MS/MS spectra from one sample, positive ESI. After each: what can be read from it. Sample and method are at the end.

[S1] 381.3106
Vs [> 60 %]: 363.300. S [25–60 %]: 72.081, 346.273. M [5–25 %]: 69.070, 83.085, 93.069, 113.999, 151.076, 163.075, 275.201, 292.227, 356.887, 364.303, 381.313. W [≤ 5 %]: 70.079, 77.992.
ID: C22H41N2O3+; most likely C22H40N2O3 as [M+H]+. No structure assigned. Observed at 4.9 min.
Peaks:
m/z 381.313 C22H41N2O3+ precursor
m/z 363.300 C22H39N2O2+ (H2O lost)
m/z 346.273 C22H36NO2+ (H2O + NH3 lost)
m/z 292.227 C18H30NO2+ (C4H11NO lost)
m/z 163.075 C10H11O2+
m/z 151.076 C9H11O2+
m/z 93.069 C7H9+
m/z 83.085 C6H11+
m/z 72.081 C4H10N+
m/z 69.070 C5H9+

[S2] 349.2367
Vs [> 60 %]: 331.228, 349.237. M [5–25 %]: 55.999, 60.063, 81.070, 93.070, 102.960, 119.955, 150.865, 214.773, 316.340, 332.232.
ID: The ion is C21H33O4+. Observed at 5.2 min.
Chance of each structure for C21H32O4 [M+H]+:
CCC(C)C(O)=C1C(=O)C(CC=C(C)C)C(C(O)CC=C(C)C)C1=O: 10%
Cannabiripsol, CCCCCc1cc(O)c2c(c1)OC(C)(C)C1CCC(C)(O)C(O)C21: 7%
none of these: 83%
Peaks:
m/z 349.237 C21H33O4+ precursor
m/z 331.228 C21H31O3+ (H2O lost)
m/z 93.070 C7H9+
m/z 81.070 C6H9+

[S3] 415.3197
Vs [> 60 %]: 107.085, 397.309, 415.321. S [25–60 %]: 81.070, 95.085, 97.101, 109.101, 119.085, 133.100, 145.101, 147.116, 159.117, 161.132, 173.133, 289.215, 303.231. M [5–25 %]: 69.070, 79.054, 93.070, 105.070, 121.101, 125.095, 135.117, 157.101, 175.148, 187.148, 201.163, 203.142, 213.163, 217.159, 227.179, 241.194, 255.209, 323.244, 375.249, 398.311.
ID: The ion is C27H43O3+. Class: Steroids and steroid derivatives. Observed at 5.3 min.
Peaks:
m/z 415.321 C27H43O3+ precursor
m/z 397.309 C27H41O2+ (H2O lost)
m/z 303.231 C20H31O2+ (C7H12O lost)
m/z 289.215 C19H29O2+ (C8H14O lost)
m/z 255.209 C19H27+ (C8H16O3 lost)
m/z 241.194 C18H25+ (C9H18O3 lost)
m/z 227.179 C17H23+ (C10H20O3 lost)
m/z 213.163 C16H21+
m/z 203.142 C14H19O+
m/z 201.163 C15H21+
m/z 187.148 C14H19+
m/z 175.148 C13H19+
m/z 173.133 C13H17+
m/z 161.132 C12H17+
m/z 159.117 C12H15+
m/z 157.101 C12H13+
m/z 147.116 C11H15+
m/z 145.101 C11H13+
m/z 135.117 C10H15+
m/z 133.100 C10H13+
m/z 125.095 C8H13O+
m/z 121.101 C9H13+
m/z 119.085 C9H11+
m/z 109.101 C8H13+
m/z 107.085 C8H11+
m/z 105.070 C8H9+
m/z 97.101 C7H13+
m/z 95.085 C7H11+
m/z 93.070 C7H9+
m/z 81.070 C6H9+
m/z 79.054 C6H7+
m/z 69.070 C5H9+

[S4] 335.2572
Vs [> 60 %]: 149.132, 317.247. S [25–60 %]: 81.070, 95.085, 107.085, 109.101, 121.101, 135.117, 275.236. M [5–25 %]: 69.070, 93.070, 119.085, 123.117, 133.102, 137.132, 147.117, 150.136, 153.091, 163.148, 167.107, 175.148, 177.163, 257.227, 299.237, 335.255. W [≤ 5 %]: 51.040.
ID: The ion is C21H35O3+. Observed at 5.3 min.
Peaks:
m/z 335.255 C21H35O3+ precursor
m/z 317.247 C21H33O2+ (H2O lost)
m/z 299.237 C21H31O+ (2 H2O lost)
m/z 275.236 C19H31O+ (C2H4O2 lost)
m/z 257.227 C19H29+ (C2H6O3 lost)
m/z 177.163 C13H21+ (C8H14O3 lost)
m/z 175.148 C13H19+ (C8H16O3 lost)
m/z 167.107 C10H15O2+ (C11H20O lost)
m/z 163.148 C12H19+ (C9H16O3 lost)
m/z 153.091 C9H13O2+ (C12H22O lost)
m/z 149.132 C11H17+ (C10H18O3 lost)
m/z 147.117 C11H15+ (C10H20O3 lost)
m/z 137.132 C10H17+ (C11H18O3 lost)
m/z 135.117 C10H15+
m/z 133.102 C10H13+
m/z 123.117 C9H15+
m/z 121.101 C9H13+
m/z 119.085 C9H11+
m/z 109.101 C8H13+
m/z 107.085 C8H11+
m/z 95.085 C7H11+
m/z 93.070 C7H9+
m/z 81.070 C6H9+
m/z 69.070 C5H9+

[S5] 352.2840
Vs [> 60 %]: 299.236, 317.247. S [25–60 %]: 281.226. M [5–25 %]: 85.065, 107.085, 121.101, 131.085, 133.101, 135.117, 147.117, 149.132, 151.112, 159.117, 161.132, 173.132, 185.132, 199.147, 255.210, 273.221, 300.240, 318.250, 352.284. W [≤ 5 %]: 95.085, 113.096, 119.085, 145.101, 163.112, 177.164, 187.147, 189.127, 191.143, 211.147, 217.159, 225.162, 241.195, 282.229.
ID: C21H38NO3+; most likely C21H34O3 as [M+NH4]+. No structure assigned. Class: Steroids and steroid derivatives. Observed at 5.3 min.
Chance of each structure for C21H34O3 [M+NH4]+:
5alpha-pregnan-3alpha,11beta-diol-20-one, CC(=O)C1CCC2C3CCC4CC(O)CCC4(C)C3C(O)CC12C: 14%
CC(=O)C1CCC2C3CC(O)C4CC(O)CCC4(C)C3CCC12C: 10%
3alpha,12alpha-Dihydroxy-5beta-pregnan-20-one, CC(=O)C1CCC2C3CCC4CC(O)CCC4(C)C3CC(O)C12C: 4%
CC(=O)C1(O)CCC2C3CCC4CC(O)CCC4(C)C3CCC21C: 4%
none of these: 68%
Peaks:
m/z 352.284 C21H38NO3+ precursor
m/z 317.247 C21H33O2+ (H2O + NH3 lost)
m/z 299.236 C21H31O+ (2 H2O + NH3 lost)
m/z 281.226 C21H29+ (H9NO3 lost)
m/z 273.221 C19H29O+ (C2H9NO2 lost)
m/z 255.210 C19H27+ (C2H11NO3 lost)
m/z 185.132 C14H17+ (C7H21NO3 lost)
m/z 173.132 C13H17+ (C8H21NO3 lost)
m/z 161.132 C12H17+ (C9H21NO3 lost)
m/z 159.117 C12H15+ (C9H23NO3 lost)
m/z 151.112 C10H15O+
m/z 149.132 C11H17+
m/z 147.117 C11H15+
m/z 135.117 C10H15+
m/z 133.101 C10H13+
m/z 131.085 C10H11+
m/z 121.101 C9H13+
m/z 107.085 C8H11+
m/z 85.065 C5H9O+

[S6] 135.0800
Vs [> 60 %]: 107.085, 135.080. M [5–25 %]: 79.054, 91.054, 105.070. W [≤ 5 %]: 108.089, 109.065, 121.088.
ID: C9H11O+; most likely C9H10O as [M+H]+. No structure assigned. Class: Benzene and substituted derivatives. Observed at 5.5 min.
Chance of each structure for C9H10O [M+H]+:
3,4-Dimethylbenzaldehyde, Cc1ccc(C=O)cc1C: 15%
2,4-Dimethylbenzaldehyde, Cc1ccc(C=O)c(C)c1: 7%
3,5-Dimethylbenzaldehyde, Cc1cc(C)cc(C=O)c1: 4%
none of these: 74%
Peaks:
m/z 135.080 C9H11O+ precursor
m/z 109.065 C7H9O+ (C2H2 lost)
m/z 107.085 C8H11+ (CO lost)
m/z 105.070 C8H9+ (CH2O lost)
m/z 91.054 C7H7+ (C2H4O lost)
m/z 79.054 C6H7+ (C3H4O lost)

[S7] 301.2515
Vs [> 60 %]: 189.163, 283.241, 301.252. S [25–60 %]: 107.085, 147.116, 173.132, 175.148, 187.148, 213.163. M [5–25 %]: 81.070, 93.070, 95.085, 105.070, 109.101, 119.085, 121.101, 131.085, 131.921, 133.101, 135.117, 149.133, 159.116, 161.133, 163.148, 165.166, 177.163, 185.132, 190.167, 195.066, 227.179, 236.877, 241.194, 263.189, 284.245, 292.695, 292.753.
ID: The ion is C21H33O+. Class: Steroids and steroid derivatives. Observed at 5.6 min.
Peaks:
m/z 301.252 C21H33O+ precursor
m/z 283.241 C21H31+ (H2O lost)
m/z 241.194 C18H25+ (C3H8O lost)
m/z 227.179 C17H23+ (C4H10O lost)
m/z 213.163 C16H21+ (C5H12O lost)
m/z 189.163 C14H21+ (C7H12O lost)
m/z 187.148 C14H19+ (C7H14O lost)
m/z 185.132 C14H17+ (C7H16O lost)
m/z 177.163 C13H21+ (C8H12O lost)
m/z 175.148 C13H19+ (C8H14O lost)
m/z 173.132 C13H17+ (C8H16O lost)
m/z 163.148 C12H19+ (C9H14O lost)
m/z 161.133 C12H17+ (C9H16O lost)
m/z 159.116 C12H15+ (C9H18O lost)
m/z 149.133 C11H17+ (C10H16O lost)
m/z 147.116 C11H15+ (C10H18O lost)
m/z 135.117 C10H15+ (C11H18O lost)
m/z 133.101 C10H13+ (C11H20O lost)
m/z 131.085 C10H11+ (C11H22O lost)
m/z 121.101 C9H13+ (C12H20O lost)
m/z 119.085 C9H11+ (C12H22O lost)
m/z 109.101 C8H13+ (C13H20O lost)
m/z 107.085 C8H11+ (C13H22O lost)
m/z 105.070 C8H9+ (C13H24O lost)
m/z 95.085 C7H11+
m/z 93.070 C7H9+
m/z 81.070 C6H9+

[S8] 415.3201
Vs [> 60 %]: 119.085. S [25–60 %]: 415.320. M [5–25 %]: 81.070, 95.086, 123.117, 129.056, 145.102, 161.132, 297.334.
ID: The ion is C27H43O3+. Observed at 5.7 min.
Peaks:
m/z 415.320 C27H43O3+ precursor
m/z 161.132 C12H17+
m/z 145.102 C11H13+
m/z 123.117 C9H15+
m/z 119.085 C9H11+
m/z 95.086 C7H11+
m/z 81.070 C6H9+

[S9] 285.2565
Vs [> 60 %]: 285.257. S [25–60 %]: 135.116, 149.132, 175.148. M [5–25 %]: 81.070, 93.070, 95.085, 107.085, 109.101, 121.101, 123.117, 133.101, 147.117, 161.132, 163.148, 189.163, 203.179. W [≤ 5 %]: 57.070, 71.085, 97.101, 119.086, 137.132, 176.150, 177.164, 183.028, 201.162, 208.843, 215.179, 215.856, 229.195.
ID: The ion is C21H33+. Class: Steroids and steroid derivatives. Observed at 5.8 min.
Chance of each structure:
pregnanediol, CC(O)C1CCC2C3CCC4CC(O)CCC4(C)C3CCC12C as [M+H-2H2O]+: 46%
5alpha-pregnene-3beta-ol, C=CC1CCC2C3CCC4CC(O)CCC4(C)C3CCC12C as [M+H-H2O]+: 4%
none of these: 50%
Peaks:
m/z 285.257 C21H33+ precursor
m/z 229.195 C17H25+ (C4H8 lost)
m/z 215.179 C16H23+ (C5H10 lost)
m/z 203.179 C15H23+ (C6H10 lost)
m/z 189.163 C14H21+ (C7H12 lost)
m/z 177.164 C13H21+ (C8H12 lost)
m/z 175.148 C13H19+ (C8H14 lost)
m/z 163.148 C12H19+ (C9H14 lost)
m/z 161.132 C12H17+ (C9H16 lost)
m/z 149.132 C11H17+ (C10H16 lost)
m/z 147.117 C11H15+ (C10H18 lost)
m/z 137.132 C10H17+ (C11H16 lost)
m/z 135.116 C10H15+ (C11H18 lost)
m/z 133.101 C10H13+ (C11H20 lost)
m/z 123.117 C9H15+ (C12H18 lost)
m/z 121.101 C9H13+ (C12H20 lost)
m/z 119.086 C9H11+ (C12H22 lost)
m/z 109.101 C8H13+ (C13H20 lost)
m/z 107.085 C8H11+ (C13H22 lost)
m/z 97.101 C7H13+ (C14H20 lost)
m/z 95.085 C7H11+ (C14H22 lost)
m/z 93.070 C7H9+ (C14H24 lost)
m/z 81.070 C6H9+
m/z 71.085 C5H11+
m/z 57.070 C4H9+

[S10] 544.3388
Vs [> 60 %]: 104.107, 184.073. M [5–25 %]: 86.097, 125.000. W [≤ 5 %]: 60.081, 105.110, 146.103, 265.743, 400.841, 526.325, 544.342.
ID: Fragments are those of a lysophosphatidylcholine. Mass fits LPC 20:4, C28H50NO7P, as [M+H]+. Observed at 6.0 min.
Peaks:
m/z 544.342 C28H51NO7P+ precursor
m/z 184.073 C5H15NO4P+
m/z 125.000 C2H6O4P+
m/z 104.107 C5H14NO+
m/z 86.097 C5H12N+

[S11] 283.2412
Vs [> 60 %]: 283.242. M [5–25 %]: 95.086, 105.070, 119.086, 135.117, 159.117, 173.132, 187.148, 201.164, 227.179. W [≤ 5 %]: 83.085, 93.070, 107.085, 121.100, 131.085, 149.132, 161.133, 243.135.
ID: The ion is C21H31+. Observed at 6.1 min.
Peaks:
m/z 283.242 C21H31+ precursor
m/z 227.179 C17H23+ (C4H8 lost)
m/z 201.164 C15H21+ (C6H10 lost)
m/z 187.148 C14H19+ (C7H12 lost)
m/z 173.132 C13H17+ (C8H14 lost)
m/z 161.133 C12H17+ (C9H14 lost)
m/z 159.117 C12H15+ (C9H16 lost)
m/z 149.132 C11H17+ (C10H14 lost)
m/z 135.117 C10H15+ (C11H16 lost)
m/z 131.085 C10H11+ (C11H20 lost)
m/z 121.100 C9H13+ (C12H18 lost)
m/z 119.086 C9H11+ (C12H20 lost)
m/z 107.085 C8H11+ (C13H20 lost)
m/z 105.070 C8H9+ (C13H22 lost)
m/z 95.086 C7H11+ (C14H20 lost)
m/z 93.070 C7H9+ (C14H22 lost)
m/z 83.085 C6H11+

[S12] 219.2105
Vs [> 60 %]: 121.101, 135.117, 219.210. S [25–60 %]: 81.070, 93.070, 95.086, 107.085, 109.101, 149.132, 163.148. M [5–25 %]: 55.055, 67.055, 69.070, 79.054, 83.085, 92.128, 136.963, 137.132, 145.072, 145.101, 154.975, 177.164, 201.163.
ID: The ion is C16H27+. Observed at 6.1 min.
Peaks:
m/z 219.210 C16H27+ precursor
m/z 177.164 C13H21+ (C3H6 lost)
m/z 163.148 C12H19+ (C4H8 lost)
m/z 149.132 C11H17+ (C5H10 lost)
m/z 137.132 C10H17+ (C6H10 lost)
m/z 135.117 C10H15+ (C6H12 lost)
m/z 121.101 C9H13+ (C7H14 lost)
m/z 109.101 C8H13+ (C8H14 lost)
m/z 107.085 C8H11+ (C8H16 lost)
m/z 95.086 C7H11+ (C9H16 lost)
m/z 93.070 C7H9+ (C9H18 lost)
m/z 83.085 C6H11+ (C10H16 lost)
m/z 81.070 C6H9+ (C10H18 lost)
m/z 79.054 C6H7+ (C10H20 lost)
m/z 69.070 C5H9+ (C11H18 lost)
m/z 67.055 C5H7+ (C11H20 lost)
m/z 55.055 C4H7+ (C12H20 lost)

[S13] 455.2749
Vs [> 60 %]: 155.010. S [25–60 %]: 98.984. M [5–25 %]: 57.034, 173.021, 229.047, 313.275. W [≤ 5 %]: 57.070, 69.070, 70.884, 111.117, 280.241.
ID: C21H44O8P+; most likely C21H43O8P as [M+H]+. No structure assigned. Class: Glycerophospholipids. Observed at 6.2 min.
Peaks:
m/z 229.047 C6H14O7P+
m/z 173.021 C3H10O6P+
m/z 155.010 C3H8O5P+
m/z 98.984 H4O4P+
m/z 69.070 C5H9+
m/z 57.034 C3H5O+

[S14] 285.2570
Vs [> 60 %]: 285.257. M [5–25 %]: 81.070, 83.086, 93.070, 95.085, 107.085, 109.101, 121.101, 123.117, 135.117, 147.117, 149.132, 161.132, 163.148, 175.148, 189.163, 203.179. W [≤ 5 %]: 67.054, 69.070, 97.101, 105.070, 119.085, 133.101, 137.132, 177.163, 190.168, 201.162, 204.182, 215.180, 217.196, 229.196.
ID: The ion is C21H33+. Observed at 6.3 min.
Chance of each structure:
pregnanediol, CC(O)C1CCC2C3CCC4CC(O)CCC4(C)C3CCC12C as [M+H-2H2O]+: 30%
C=C1CCC(=CC=C2CCCC3(C)C(C)CCC23)CC1C as [M+H]+: 6%
bolasterone m, CC1CC2CC(O)CCC2(C)C2CCC3(C)C(CCC3(C)O)C12 as [M+H-2H2O]+: 3%
none of these: 61%
Peaks:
m/z 285.257 C21H33+ precursor
m/z 217.196 C16H25+ (C5H8 lost)
m/z 215.180 C16H23+ (C5H10 lost)
m/z 203.179 C15H23+ (C6H10 lost)
m/z 189.163 C14H21+ (C7H12 lost)
m/z 177.163 C13H21+ (C8H12 lost)
m/z 175.148 C13H19+ (C8H14 lost)
m/z 163.148 C12H19+ (C9H14 lost)
m/z 161.132 C12H17+ (C9H16 lost)
m/z 149.132 C11H17+ (C10H16 lost)
m/z 147.117 C11H15+ (C10H18 lost)
m/z 137.132 C10H17+ (C11H16 lost)
m/z 135.117 C10H15+ (C11H18 lost)
m/z 133.101 C10H13+ (C11H20 lost)
m/z 123.117 C9H15+ (C12H18 lost)
m/z 121.101 C9H13+ (C12H20 lost)
m/z 119.085 C9H11+ (C12H22 lost)
m/z 109.101 C8H13+ (C13H20 lost)
m/z 107.085 C8H11+ (C13H22 lost)
m/z 105.070 C8H9+ (C13H24 lost)
m/z 97.101 C7H13+ (C14H20 lost)
m/z 95.085 C7H11+ (C14H22 lost)
m/z 93.070 C7H9+ (C14H24 lost)
m/z 83.086 C6H11+
m/z 81.070 C6H9+
m/z 69.070 C5H9+
m/z 67.054 C5H7+

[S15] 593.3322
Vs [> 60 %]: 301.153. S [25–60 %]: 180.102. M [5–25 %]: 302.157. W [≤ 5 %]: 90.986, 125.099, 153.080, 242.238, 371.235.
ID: C33H45N4O6+; most likely C33H44N4O6 as [M+H]+. No structure assigned. Class: Tetrapyrroles and derivatives. Observed at 6.6 min.
Chance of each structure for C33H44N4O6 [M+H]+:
Urobilinogen, CCC1=C(C)C(Cc2[nH]c(Cc3[nH]c(CC4NC(=O)C(C)=C4CC)c(C)c3CCC(=O)O)c(CCC(=O)O)c2C)NC1=O: 30%
none of these: 70%
Peaks:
m/z 301.153 C17H21N2O3+
m/z 180.102 C10H14NO2+

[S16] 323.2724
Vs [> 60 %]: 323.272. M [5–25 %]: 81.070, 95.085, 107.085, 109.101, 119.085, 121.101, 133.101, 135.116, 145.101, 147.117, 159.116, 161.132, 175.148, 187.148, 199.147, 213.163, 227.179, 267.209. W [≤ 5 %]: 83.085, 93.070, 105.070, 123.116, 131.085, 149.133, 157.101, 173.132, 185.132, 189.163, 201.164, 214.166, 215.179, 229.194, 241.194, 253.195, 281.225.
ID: The ion is C24H35+. Observed at 6.7 min.
Peaks:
m/z 323.272 C24H35+ precursor
m/z 281.225 C21H29+ (C3H6 lost)
m/z 267.209 C20H27+ (C4H8 lost)
m/z 253.195 C19H25+ (C5H10 lost)
m/z 241.194 C18H25+ (C6H10 lost)
m/z 229.194 C17H25+ (C7H10 lost)
m/z 227.179 C17H23+ (C7H12 lost)
m/z 215.179 C16H23+ (C8H12 lost)
m/z 213.163 C16H21+ (C8H14 lost)
m/z 201.164 C15H21+ (C9H14 lost)
m/z 199.147 C15H19+ (C9H16 lost)
m/z 189.163 C14H21+ (C10H14 lost)
m/z 187.148 C14H19+ (C10H16 lost)
m/z 185.132 C14H17+ (C10H18 lost)
m/z 175.148 C13H19+ (C11H16 lost)
m/z 173.132 C13H17+ (C11H18 lost)
m/z 161.132 C12H17+ (C12H18 lost)
m/z 159.116 C12H15+ (C12H20 lost)
m/z 157.101 C12H13+ (C12H22 lost)
m/z 149.133 C11H17+ (C13H18 lost)
m/z 147.117 C11H15+ (C13H20 lost)
m/z 145.101 C11H13+ (C13H22 lost)
m/z 135.116 C10H15+ (C14H20 lost)
m/z 133.101 C10H13+ (C14H22 lost)
m/z 131.085 C10H11+ (C14H24 lost)
m/z 123.116 C9H15+
m/z 121.101 C9H13+
m/z 119.085 C9H11+
m/z 109.101 C8H13+
m/z 107.085 C8H11+
m/z 105.070 C8H9+
m/z 95.085 C7H11+
m/z 93.070 C7H9+
m/z 83.085 C6H11+
m/z 81.070 C6H9+

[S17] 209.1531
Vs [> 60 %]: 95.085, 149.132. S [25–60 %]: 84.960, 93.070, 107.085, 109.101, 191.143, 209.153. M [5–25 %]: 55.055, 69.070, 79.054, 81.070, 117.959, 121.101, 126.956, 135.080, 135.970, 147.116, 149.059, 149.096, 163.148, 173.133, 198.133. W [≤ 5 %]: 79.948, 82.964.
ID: The ion is C13H21O2+. Observed at 6.7 min.
Peaks:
m/z 209.153 C13H21O2+ precursor
m/z 191.143 C13H19O+ (H2O lost)
m/z 173.133 C13H17+ (2 H2O lost)
m/z 163.148 C12H19+ (CH2O2 lost)
m/z 149.132 C11H17+ (C2H4O2 lost)
m/z 149.096 C10H13O+ (C3H8O lost)
m/z 147.116 C11H15+ (C2H6O2 lost)
m/z 135.080 C9H11O+ (C4H10O lost)
m/z 121.101 C9H13+ (C4H8O2 lost)
m/z 109.101 C8H13+ (C5H8O2 lost)
m/z 107.085 C8H11+ (C5H10O2 lost)
m/z 95.085 C7H11+ (C6H10O2 lost)
m/z 93.070 C7H9+ (C6H12O2 lost)
m/z 81.070 C6H9+ (C7H12O2 lost)
m/z 79.054 C6H7+ (C7H14O2 lost)
m/z 69.070 C5H9+ (C8H12O2 lost)
m/z 55.055 C4H7+ (C9H14O2 lost)

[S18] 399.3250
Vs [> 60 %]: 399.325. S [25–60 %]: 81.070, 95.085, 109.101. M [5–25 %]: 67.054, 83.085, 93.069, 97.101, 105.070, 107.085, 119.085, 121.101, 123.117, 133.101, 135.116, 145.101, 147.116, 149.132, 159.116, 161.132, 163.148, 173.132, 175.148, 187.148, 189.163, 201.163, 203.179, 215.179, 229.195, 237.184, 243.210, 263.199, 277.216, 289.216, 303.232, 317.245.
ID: Level 3: related to the [M+H-2H2O]+ ion of ChenoDeoxyCholic acid, CC(CCC(=O)O)C1CCC2C3C(O)CC4CC(O)CCC4(C)C3CCC12C, with +C3H6 (+42.0470 Da). 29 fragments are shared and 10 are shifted. Ion formula C27H43O2+. Observed at 6.8 min.
Peaks:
m/z 399.325 C27H43O2+ precursor
m/z 303.232 C20H31O2+ (C7H12 lost)
m/z 289.216 C19H29O2+ (C8H14 lost)
m/z 277.216 C18H29O2+ (C9H14 lost)
m/z 263.199 C17H27O2+ (C10H16 lost)
m/z 243.210 C18H27+ (C9H16O2 lost)
m/z 237.184 C15H25O2+ (C12H18 lost)
m/z 229.195 C17H25+ (C10H18O2 lost)
m/z 215.179 C16H23+ (C11H20O2 lost)
m/z 203.179 C15H23+ (C12H20O2 lost)
m/z 201.163 C15H21+ (C12H22O2 lost)
m/z 189.163 C14H21+
m/z 187.148 C14H19+
m/z 175.148 C13H19+
m/z 173.132 C13H17+
m/z 163.148 C12H19+
m/z 161.132 C12H17+
m/z 159.116 C12H15+
m/z 149.132 C11H17+
m/z 147.116 C11H15+
m/z 145.101 C11H13+
m/z 135.116 C10H15+
m/z 133.101 C10H13+
m/z 123.117 C9H15+
m/z 121.101 C9H13+
m/z 119.085 C9H11+
m/z 109.101 C8H13+
m/z 107.085 C8H11+
m/z 105.070 C8H9+
m/z 97.101 C7H13+
m/z 95.085 C7H11+
m/z 93.069 C7H9+
m/z 83.085 C6H11+
m/z 81.070 C6H9+
m/z 67.054 C5H7+

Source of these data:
Organism or sample type: Rattus norvegicus
Instrument: Q Exactive
Sample metadata: material: cecum; extract: 50% MeOH; method: C18 reverse phase, positive mode, Q Exactive; setting: site NY
Title: CMI - SEED - Cecum Metabolomics
MassIVE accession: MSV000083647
